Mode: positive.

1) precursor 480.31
faint, <10% at m/z 76.076 [C3H10NO+] / 83.086 / 95.086 / 97.101 / 156.042 / 168.078 [C5H15NO3P+] / 184.073 [C5H15NO4P+] / 299.258.
moderate, 10-30% at m/z 104.107 [C5H14NO+] / 326.276 / 340.292.
intense, >30% at m/z 325.273 / 339.289.
Formula only (level 4): ion C23H47NO7P+; adduct uncertain. Observed at 16.2 min.

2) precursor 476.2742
faint, <10% at m/z 86.097 / 104.107 [C5H14NO+] / 145.998 / 168.078 / 185.077 / 195.003 / 314.277 / 416.225 / 419.213 / 476.271.
moderate, 10-30% at m/z 120.966 / 164.008 / 166.063 [C5H13NO3P+] / 313.273 / 415.221 / 434.235.
intense, >30% at m/z 184.073 [C5H15NO4P+] / 433.232.
[M+H]+ of LPC 15:3, C23H42NO7P (rule-based lipid annotation). Double-bond position and branching are not determined. Observed at 15.5 min.

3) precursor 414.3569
faint, <10% at m/z 86.032 / 144.102 / 184.073 / 185.076 / 253.252 / 356.286.
moderate, 10-30% at m/z 60.082 [C3H10N+] / 355.283.
intense, >30% at m/z 85.029 [C4H5O2+] / 414.357 [precursor].
Lipid: CAR 17:0 (C24H47NO4, [M+H]+). The spectrum gives chain length, not branching or attachment site. Observed at 15.6 min.

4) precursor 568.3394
faint, <10% at m/z 86.097 [C5H12N+] / 142.939 / 185.077 / 471.214 / 524.458.
intense, >30% at m/z 104.107 [C5H14NO+] / 184.073 [C5H15NO4P+].
Lipid: LPC 22:6 (C30H50NO7P, [M+H]+). Double-bond position and branching are not determined. Observed at 24.2 min.

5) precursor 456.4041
faint, <10% at m/z 57.071 / 69.071 / 81.071 / 95.086 / 97.102 [C7H13+] / 109.102 / 123.117 / 144.102 / 285.242 / 397.331 [C24H45O4+ (C3H9N lost)].
moderate, 10-30% at m/z 58.066 [C3H8N+] / 60.082 [C3H10N+].
intense, >30% at m/z 85.029 [C4H5O2+] / 456.405 [precursor].
CAR 20:0, C27H53NO4, [M+H]+; acylcarnitine by its class-specific fragments. Branching and the place of the chain on the backbone are not determined. Observed at 18.0 min.

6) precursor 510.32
faint, <10% at m/z 86.097 [C5H12N+] / 105.111 / 186.077 / 491.332 / 492.340.
moderate, 10-30% at m/z 104.107 [C5H14NO+] / 185.077.
intense, >30% at m/z 184.073 [C5H15NO4P+].
PC 16:0, C24H48NO8P, [M+H]+ (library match). Observed at 15.9 min.

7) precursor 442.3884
faint, <10% at m/z 58.066 [C3H8N+] / 69.045 / 86.032 / 144.102 / 191.106 / 384.318 / 385.305.
moderate, 10-30% at m/z 60.082 [C3H10N+] / 383.315 [C23H43O4+ (C3H9N lost)].
intense, >30% at m/z 85.029 [C4H5O2+] / 442.388 [precursor].
acylcarnitine; CAR 19:0; C26H51NO4; [M+H]+. Observed at 16.6 min.

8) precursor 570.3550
faint, <10% at m/z 86.097 [C5H12N+] / 105.111 / 133.086 / 185.077 / 258.109 / 510.268 / 552.346.
moderate, 10-30% at m/z 89.060 / 227.200 [C14H27O2+].
intense, >30% at m/z 104.107 [C5H14NO+] / 184.073 [C5H15NO4P+].
LPC 22:5, C30H52NO7P, [M+H]+; lysophosphatidylcholine by its class-specific fragments. The chain is known only by its carbons and double bonds. Observed at 17.9 min.

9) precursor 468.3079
faint, <10% at m/z 57.071 / 81.070 [C6H9+] / 83.086 / 95.086 [C7H11+] / 97.101 [C7H13+] / 109.101 [C8H13+] / 168.078 [C5H15NO3P+] / 295.318 / 314.277.
moderate, 10-30% at m/z 58.066 [C3H8N+] / 72.081 [C4H10N+] / 104.107 [C5H14NO+] / 184.073 [C5H15NO4P+] / 299.257 / 326.277 / 328.292.
intense, >30% at m/z 313.273 / 327.289.
Precursor ion composition C22H47NO7P+; no structure assigned. Observed at 15.9 min.

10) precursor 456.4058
faint, <10% at m/z 69.071 / 72.081 / 81.070 / 90.941 / 92.106 / 95.086 / 97.102 / 109.101 / 111.118 / 121.959 / 314.274 / 421.347.
moderate, 10-30% at m/z 59.069 / 60.082 [C3H10N+] / 397.331.
intense, >30% at m/z 58.066 [C3H8N+] / 85.029 [C4H5O2+] / 456.404 [precursor].
[M+H]+ of CAR 20:0, C27H53NO4 (rule-based lipid annotation). Observed at 17.6 min.

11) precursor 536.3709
faint, <10% at m/z 85.029 / 86.097 [C5H12N+] / 185.077 / 518.364 / 536.370 [precursor].
moderate, 10-30% at m/z 104.107 [C5H14NO+].
intense, >30% at m/z 184.073 [C5H15NO4P+].
Level 3: LPC 19:1 | C27H54NO7P | [M+H]+. Double-bond position and branching are not determined. Observed at 16.7 min.

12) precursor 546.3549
faint, <10% at m/z 87.985 / 432.950.
moderate, 10-30% at m/z 92.106.
intense, >30% at m/z 104.107 [C5H14NO+] / 184.073 [C5H15NO4P+].
LPC 20:3, C28H52NO7P, [M+H]+; lysophosphatidylcholine by its class-specific fragments. Observed at 18.7 min.

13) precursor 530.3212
faint, <10% at m/z 105.111.
moderate, 10-30% at m/z 86.097 [C5H12N+] / 325.273 / 472.251 / 530.327 [precursor].
intense, >30% at m/z 104.107 [C5H14NO+] / 146.982 [C2H5NaO4P+] / 471.248 [C22H41NaO7P+ (C3H9N lost)].
Level 3: C25H50NO7P | [M+Na]+ | LPC 17:1 or isomer. Observed at 17.8 min.

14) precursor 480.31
faint, <10% at m/z 76.076 [C3H10NO+] / 95.086 / 155.010 [C3H8O5P+] / 156.042 / 184.073 [C5H15NO4P+] / 216.063 / 265.253 [C18H33O+] / 308.295 [C20H38NO+ (C3H9O6P lost)] / 419.255 / 423.375 / 461.427 / 462.298.
moderate, 10-30% at m/z 104.107 [C5H14NO+] / 168.078 [C5H15NO3P+] / 326.277 / 340.293.
intense, >30% at m/z 325.273 / 339.289.
Level 4: C23H47NO7P+. Observed at 16.6 min.

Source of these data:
Species: Theonella swinhoei
MS platform: Q Exactive
Preparation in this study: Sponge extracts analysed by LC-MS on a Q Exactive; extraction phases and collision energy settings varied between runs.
Material: sponge tissue
Title: Theonella swinhoei (white chemotype)
